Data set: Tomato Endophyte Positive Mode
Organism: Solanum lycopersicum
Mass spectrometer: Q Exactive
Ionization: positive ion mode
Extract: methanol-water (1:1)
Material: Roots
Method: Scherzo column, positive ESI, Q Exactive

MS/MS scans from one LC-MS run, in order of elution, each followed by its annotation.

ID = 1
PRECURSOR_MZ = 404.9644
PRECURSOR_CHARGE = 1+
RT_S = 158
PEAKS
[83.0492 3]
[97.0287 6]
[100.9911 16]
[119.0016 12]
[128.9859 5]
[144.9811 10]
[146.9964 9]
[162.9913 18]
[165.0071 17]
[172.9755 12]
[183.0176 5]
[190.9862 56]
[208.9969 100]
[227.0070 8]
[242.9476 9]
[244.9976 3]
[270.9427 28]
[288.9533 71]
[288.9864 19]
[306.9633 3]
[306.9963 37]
Unknown.

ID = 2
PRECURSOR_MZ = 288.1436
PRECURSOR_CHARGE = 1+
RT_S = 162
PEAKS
[82.0652 3]
[84.0809 100] [C5H10N+]
[126.0912 5] [C7H12NO+ (loss of C6H10O5)]
[186.1125 52] [C9H16NO3+ (loss of C4H6O3)]
[190.9853 4]
[208.9967 5]
[230.1024 4]
[270.1328 3]
[288.1438 57] [C13H22NO6+ (precursor)]
Tentative composition C13H22NO6+.

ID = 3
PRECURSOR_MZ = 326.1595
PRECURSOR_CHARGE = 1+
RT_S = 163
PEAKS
[82.0652 77] [C5H8N+]
[140.1070 48] [C8H14NO+ (loss of C8H10O5)]
[268.1176 100] [C13H18NO5+ (loss of C3H6O)]
[326.1596 37] [C16H24NO6+ (precursor)]
Tentative composition C16H24NO6+.

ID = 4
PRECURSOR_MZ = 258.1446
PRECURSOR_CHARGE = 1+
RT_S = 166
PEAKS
[84.0445 14] [C4H6NO+ (loss of C7H14N2O3)]
[84.0809 63] [C5H10N+ (loss of C6H10N2O4)]
[129.1022 100] [C6H13N2O+ (loss of C5H7NO3)]
[130.0498 6] [C5H8NO3+ (loss of C6H12N2O)]
[240.1349 4] [C11H18N3O3+ (loss of H2O)]
[258.1439 3] [C11H20N3O4+ (precursor)]
The ion is C11H20N3O4+. Class: Carboxylic acids and derivatives.

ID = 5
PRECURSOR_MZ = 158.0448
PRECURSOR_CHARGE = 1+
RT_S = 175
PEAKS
[70.0653 6] [C4H8N+ (loss of C2O4)]
[72.0446 71] [C3H6NO+ (loss of C3H2O3)]
[72.9373 20]
[73.0287 8] [C3H5O2+ (loss of C3H3NO2)]
[84.0445 17] [C4H6NO+ (loss of C2H2O3)]
[84.0807 10]
[86.0237 22] [C3H4NO2+ (loss of C3H4O2)]
[87.0076 8] [C3H3O3+ (loss of C3H5NO)]
[88.9684 8]
[90.9477 18]
[97.0077 49]
[104.0342 100] [C3H6NO3+ (loss of C3H2O)]
[106.9920 20]
[108.9583 9]
[112.0757 23]
[112.1122 8]
[113.9636 10]
[116.0342 85] [C4H6NO3+ (loss of C2H2O)]
[125.0025 60]
[125.9611 13]
[128.9507 28]
[131.9742 10]
[135.9454 14]
[140.0342 35] [C6H6NO3+ (loss of H2O)]
[140.0705 9]
[146.9613 30]
[153.9559 13]
[158.0449 23] [C6H8NO4+ (precursor)]
The ion is C6H8NO4+.

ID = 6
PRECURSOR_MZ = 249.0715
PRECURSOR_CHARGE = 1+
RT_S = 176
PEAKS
[70.0290 11] [C3H4NO+ (loss of C5H9NO6)]
[71.0130 15] [C3H3O2+ (loss of C5H10N2O5)]
[74.0239 11] [C2H4NO2+ (loss of C6H9NO5)]
[87.0553 45] [C3H7N2O+ (loss of C5H6O6)]
[88.0393 94] [C3H6NO2+ (loss of C5H7NO5)]
[89.0233 19] [C3H5O3+ (loss of C5H8N2O4)]
[98.0236 100] [C4H4NO2+ (loss of C4H9NO5)]
[99.0077 12] [C4H3O3+ (loss of C4H10N2O4)]
[114.0548 9] [C5H8NO2+ (loss of C3H5NO5)]
[116.0344 54] [C4H6NO3+ (loss of C4H7NO4)]
[116.0704 19] [C5H10NO2+ (loss of C3H3NO5)]
[116.9857 10]
[124.0392 71] [C6H6NO2+ (loss of C2H7NO5)]
[126.0186 27] [C5H4NO3+ (loss of C3H9NO4)]
[133.0611 18] [C4H9N2O3+ (loss of C4H4O4)]
[140.0339 22] [C6H6NO3+ (loss of C2H7NO4)]
[142.0500 45] [C6H8NO3+ (loss of C2H5NO4)]
[144.0293 12] [C5H6NO4+ (loss of C3H7NO3)]
[150.0186 45] [C7H4NO3+ (loss of CH9NO4)]
[158.0448 10] [C6H8NO4+ (loss of C2H5NO3)]
[168.0293 41] [C7H6NO4+ (loss of CH7NO3)]
[186.0396 73] [C7H8NO5+ (loss of CH5NO2)]
[196.0249 12] [C8H6NO5+ (loss of 2 H2O + NH3)]
[203.0660 9] [C7H11N2O5+ (loss of CH2O2)]
[204.0504 58] [C7H10NO6+ (loss of CH3NO)]
[213.0506 19] [C8H9N2O5+ (loss of 2 H2O)]
[214.0346 99] [C8H8NO6+ (loss of H2O + NH3)]
[232.0450 59] [C8H10NO7+ (loss of NH3)]
Ion C8H13N2O7+, likely [M+H]+ of C8H12N2O7; structure open. Class: Carboxylic acids and derivatives.
Structure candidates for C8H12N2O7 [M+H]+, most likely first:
NC(=O)CC(NC(=O)C(O)CC(=O)O)C(=O)O (in silico) 0.20
Aspartyl-Aspartate, NC(CC(=O)O)C(=O)NC(CC(=O)O)C(=O)O 0.06
something else 0.74

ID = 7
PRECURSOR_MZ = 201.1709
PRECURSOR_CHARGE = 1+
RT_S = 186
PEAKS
[72.0810 17] [C4H10N+ (loss of C5H11N3O)]
[86.0601 9] [C4H8NO+ (loss of C5H13N3)]
[114.1026 3] [C5H12N3+ (loss of C4H9NO)]
[115.0866 4] [C5H11N2O+ (loss of C4H10N2)]
[127.1229 29] [C7H15N2+ (loss of C2H6N2O)]
[128.1069 100] [C7H14NO+ (loss of C2H7N3)]
[129.1021 11] [C6H13N2O+ (loss of C3H8N2)]
[145.1335 22] [C7H17N2O+ (loss of C2H4N2)]
[170.1288 17] [C8H16N3O+ (loss of CH5N)]
[183.0485 5]
[184.1445 14] [C9H18N3O+ (loss of NH3)]
[201.1710 58] [C9H21N4O+ (precursor)]
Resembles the [M+H]+ spectrum of C3:0 Agmatine (CCC(=O)NCCCCN=C(N)N, m/z 187.1553); the precursor differs by +CH2. Likely C9H20N4O, observed as [M+H]+. Suggests one more CH2 (methylated form or homolog). Treat the relationship as a lead only.

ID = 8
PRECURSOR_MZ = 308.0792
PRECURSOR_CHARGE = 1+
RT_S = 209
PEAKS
[76.0217 7] [C2H6NS+]
[79.0545 5] [C6H7+]
[95.0490 7] [C6H7O+]
[99.0443 3]
[105.0006 6] [C3H5O2S+]
[122.0271 50] [C3H8NO2S+ (loss of C8H10O5)]
[123.0441 100] [C7H7O2+ (loss of C4H11NO5S)]
[126.0372 3]
[137.0057 3]
[139.0213 4] [C7H7OS+ (loss of C4H11NO6)]
[151.0390 50] [C8H7O3+ (loss of C3H11NO4S)]
[152.0524 5] [C8H10NS+ (loss of C3H8O7)]
[169.0495 9] [C8H9O4+ (loss of C3H9NO3S)]
[173.0267 6] [C7H9O3S+ (loss of C4H9NO4)]
[198.0584 11] [C9H12NO2S+ (loss of C2H6O5)]
[219.0317 3]
[226.0534 37] [C10H12NO3S+ (loss of CH6O4)]
[254.0479 9] [C11H12NO4S+ (loss of 3 H2O)]
[272.0586 10] [C11H14NO5S+ (loss of 2 H2O)]
[290.0698 4]
[308.0792 9] [C11H18NO7S+ (precursor)]
Ion C11H18NO7S+, likely [M+H]+ of C11H17NO7S; structure open.

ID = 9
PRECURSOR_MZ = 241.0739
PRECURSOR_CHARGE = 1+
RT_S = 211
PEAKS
[72.0811 3]
[85.0649 100] [C5H9O+ (loss of C3H8O5S)]
[103.0754 9] [C5H11O2+ (loss of C3H6O4S)]
[135.0470 3]
[223.0636 14] [C8H15O5S+ (loss of H2O)]
[241.0739 15] [C8H17O6S+ (precursor)]
Ion C8H17O6S+, likely [M+H]+ of C8H16O6S; structure open.

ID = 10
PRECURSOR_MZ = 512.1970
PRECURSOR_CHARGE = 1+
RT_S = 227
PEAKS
[85.0285 7] [C4H5O2+]
[111.0440 14] [C6H7O2+]
[139.0389 63] [C7H7O3+]
[171.0652 100] [C8H11O4+]
Ion C20H34NO14+, likely [M+NH4]+ of C20H30O14; structure open. Class: Organooxygen compounds.

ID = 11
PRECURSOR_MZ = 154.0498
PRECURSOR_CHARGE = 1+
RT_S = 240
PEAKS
[86.0601 100]
[126.0549 13] [C6H8NO2+ (loss of CO)]
[130.0499 6]
[136.0757 5]
[154.0499 7] [C7H8NO3+ (precursor)]
The ion is C7H8NO3+.

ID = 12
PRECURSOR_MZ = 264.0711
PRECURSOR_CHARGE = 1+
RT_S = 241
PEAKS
[84.0445 100] [C4H6NO+ (loss of C5H8O7)]
[102.0549 4]
[130.0499 66] [C5H8NO3+ (loss of C4H6O5)]
[218.0653 6] [C8H12NO6+ (loss of CH2O2)]
[264.0704 12] [C9H14NO8+ (precursor)]
Ion C9H14NO8+, likely [M+H]+ of C9H13NO8; structure open. Class: Carboxylic acids and derivatives.

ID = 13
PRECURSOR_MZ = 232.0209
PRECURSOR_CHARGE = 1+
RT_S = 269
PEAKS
[86.0059 3] [C3H4NS+ (loss of C4H6N2O2S)]
[86.0965 6]
[88.0393 7] [C3H6NO2+ (loss of C4H4N2S2)]
[100.0216 3]
[103.0323 4] [C3H7N2S+ (loss of C4H3NO2S)]
[127.0324 36] [C5H7N2S+ (loss of C2H3NO2S)]
[152.0279 3]
[173.0379 8] [C6H9N2O2S+ (loss of CHNS)]
[186.0154 71] [C6H8N3S2+ (loss of CH2O2)]
[214.1062 2]
[232.0209 100] [C7H10N3O2S2+ (precursor)]
Ion C7H10N3O2S2+, likely [M+H]+ of C7H9N3O2S2; structure open.
Structure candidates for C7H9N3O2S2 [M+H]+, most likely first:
O=C(O)C1CSC(N2CCNC2=S)=N1 (in silico) 0.13
O=C(O)C1CSC(NC2=NCCS2)=N1 (in silico) 0.03
something else 0.84

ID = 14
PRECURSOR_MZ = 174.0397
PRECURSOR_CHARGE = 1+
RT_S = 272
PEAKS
[82.0289 3] [C4H4NO+ (loss of C2H4O4)]
[84.0445 15] [C4H6NO+ (loss of C2H2O4)]
[84.0809 2]
[86.0237 34] [C3H4NO2+ (loss of C3H4O3)]
[87.0077 5] [C3H3O3+ (loss of C3H5NO2)]
[87.0440 3]
[88.0394 19] [C3H6NO2+ (loss of C3H2O3)]
[100.0393 27] [C4H6NO2+ (loss of C2H2O3)]
[106.0498 4]
[110.0237 23] [C5H4NO2+ (loss of CH2O2 + H2O)]
[114.0550 3]
[128.0342 65] [C5H6NO3+ (loss of CH2O2)]
[128.1068 4]
[132.0291 7] [C4H6NO4+ (loss of C2H2O)]
[146.0448 53] [C5H8NO4+ (loss of CO)]
[156.0291 6] [C6H6NO4+ (loss of H2O)]
[174.0398 100] [C6H8NO5+ (precursor)]
The ion is C6H8NO5+.

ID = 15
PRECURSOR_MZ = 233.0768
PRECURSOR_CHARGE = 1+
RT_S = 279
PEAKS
[84.0445 100] [C4H6NO+ (loss of C4H7NO5)]
[104.0342 9] [C3H6NO3+ (loss of C5H7NO3)]
[130.0499 90] [C5H8NO3+ (loss of C3H5NO3)]
[152.0342 5]
[170.0448 5]
[184.9563 3]
[188.0558 4] [C7H10NO5+ (loss of CH3NO)]
[194.9409 6]
[198.0397 48]
[212.9513 5]
[216.0504 4] [C8H10NO6+ (loss of NH3)]
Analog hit: Aceglutamide | CC(=O)NC(CCC(N)=O)C(=O)O | [M+H]+ | delta +43.9898 | +CO2. Likely C8H12N2O6, observed as [M+H]+. The scaffold is a hypothesis.

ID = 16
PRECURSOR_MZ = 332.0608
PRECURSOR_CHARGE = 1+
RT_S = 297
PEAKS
[84.0809 8] [C5H10N+]
[85.0287 6] [C4H5O2+]
[86.0966 11]
[94.0288 16] [C5H4NO+]
[95.0128 7] [C5H3O2+]
[106.0652 18] [C7H8N+]
[110.0238 4]
[111.0077 25] [C5H3O3+]
[112.0393 7] [C5H6NO2+]
[113.0232 11] [C5H5O3+]
[124.0394 7] [C6H6NO2+]
[128.0707 18] [C6H10NO2+]
[134.0601 11] [C8H8NO+ (loss of C4H6O9)]
[138.0186 11] [C6H4NO3+ (loss of C6H10O7)]
[140.0343 10] [C6H6NO3+ (loss of C6H8O7)]
[152.0341 8] [C7H6NO3+ (loss of C5H8O7)]
[168.0291 8] [C7H6NO4+ (loss of C5H8O6)]
[178.0499 10] [C9H8NO3+ (loss of C3H6O7)]
[196.0240 7] [C8H6NO5+ (loss of C4H8O5)]
[206.0087 5]
[206.0448 6] [C10H8NO4+ (loss of C2H6O6)]
[234.0398 8] [C11H8NO5+ (loss of CH6O5)]
[250.0349 6] [C11H8NO6+ (loss of CH6O4)]
[252.0499 10] [C11H10NO6+ (loss of CH4O4)]
[254.0295 6] [C10H8NO7+ (loss of C2H6O3)]
[266.0300 7] [C11H8NO7+ (loss of CH6O3)]
[296.0393 100] [C12H10NO8+ (loss of 2 H2O)]
[314.0490 11]
The ion is C12H14NO10+.

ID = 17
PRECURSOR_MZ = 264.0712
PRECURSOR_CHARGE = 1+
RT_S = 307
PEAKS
[84.0445 51] [C4H6NO+ (loss of C5H8O7)]
[85.0284 8] [C4H5O2+ (loss of C5H9NO6)]
[98.0234 7] [C4H4NO2+ (loss of C5H10O6)]
[102.0549 17] [C4H8NO2+ (loss of C5H6O6)]
[116.0343 8] [C4H6NO3+ (loss of C5H8O5)]
[126.0550 5] [C6H8NO2+ (loss of C3H6O6)]
[130.0499 40] [C5H8NO3+ (loss of C4H6O5)]
[136.0393 100] [C7H6NO2+ (loss of C2H8O6)]
[154.0498 38] [C7H8NO3+ (loss of C2H6O5)]
[164.0341 26] [C8H6NO3+ (loss of CH8O5)]
[182.0448 46] [C8H8NO4+ (loss of CH6O4)]
[200.0553 18] [C8H10NO5+ (loss of CH2O2 + H2O)]
[205.0494 3]
[210.0396 22] [C9H8NO5+ (loss of 3 H2O)]
[218.0663 12] [C8H12NO6+ (loss of CH2O2)]
[228.0502 16] [C9H10NO6+ (loss of 2 H2O)]
[246.0609 7] [C9H12NO7+ (loss of H2O)]
Ion C9H14NO8+, likely [M+H]+ of C9H13NO8; structure open. Class: Carboxylic acids and derivatives.

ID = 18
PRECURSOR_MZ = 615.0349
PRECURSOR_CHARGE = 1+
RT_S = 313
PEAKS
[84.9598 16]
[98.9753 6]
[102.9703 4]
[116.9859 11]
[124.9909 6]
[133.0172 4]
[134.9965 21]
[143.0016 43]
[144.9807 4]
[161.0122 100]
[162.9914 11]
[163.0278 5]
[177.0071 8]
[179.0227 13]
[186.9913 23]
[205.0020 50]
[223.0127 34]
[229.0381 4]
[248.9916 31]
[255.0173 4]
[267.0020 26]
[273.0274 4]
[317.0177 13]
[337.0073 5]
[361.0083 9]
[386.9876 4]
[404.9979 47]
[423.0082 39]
Unknown.

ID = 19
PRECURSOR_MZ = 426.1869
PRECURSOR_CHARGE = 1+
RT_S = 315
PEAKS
[98.0600 26] [C5H8NO+]
[114.0549 5] [C5H8NO2+]
[121.0647 4]
[124.0759 4]
[127.0865 11] [C6H11N2O+]
[129.0657 5] [C5H9N2O2+]
[144.0655 39] [C6H10NO3+]
[148.0756 20] [C9H10NO+]
[183.1130 5] [C9H15N2O2+]
[185.0920 14] [C8H13N2O3+]
[187.1074 3]
[202.0860 4]
[219.1129 14] [C12H15N2O2+]
[227.1027 100] [C10H15N2O4+ (loss of C9H13NO4)]
[231.1129 5] [C13H15N2O2+ (loss of C6H13NO6)]
[302.1491 35] [C16H20N3O3+ (loss of C3H8O5)]
[344.1605 24] [C18H22N3O4+ (loss of CH6O4)]
[348.1559 9] [C17H22N3O5+ (loss of C2H6O3)]
[362.1712 10] [C18H24N3O5+ (loss of CH2O2 + H2O)]
[390.1656 6] [C19H24N3O6+ (loss of 2 H2O)]
[408.1764 22] [C19H26N3O7+ (loss of H2O)]
Ion C19H28N3O8+, likely [M+H]+ of C19H27N3O8; structure open.
Structure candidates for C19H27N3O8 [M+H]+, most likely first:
CC(=O)NC(CCNC(CCNC(Cc1ccc(O)cc1)C(=O)O)C(=O)O)C(=O)O (in silico) 0.13
something else 0.87

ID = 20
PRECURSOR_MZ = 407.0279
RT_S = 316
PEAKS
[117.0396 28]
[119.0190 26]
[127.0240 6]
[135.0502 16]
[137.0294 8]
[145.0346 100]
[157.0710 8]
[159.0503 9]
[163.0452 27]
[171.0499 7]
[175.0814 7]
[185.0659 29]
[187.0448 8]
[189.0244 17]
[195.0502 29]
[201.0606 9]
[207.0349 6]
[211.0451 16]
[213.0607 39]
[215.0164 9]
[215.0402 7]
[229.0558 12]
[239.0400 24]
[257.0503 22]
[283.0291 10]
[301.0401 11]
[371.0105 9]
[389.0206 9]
Unknown.
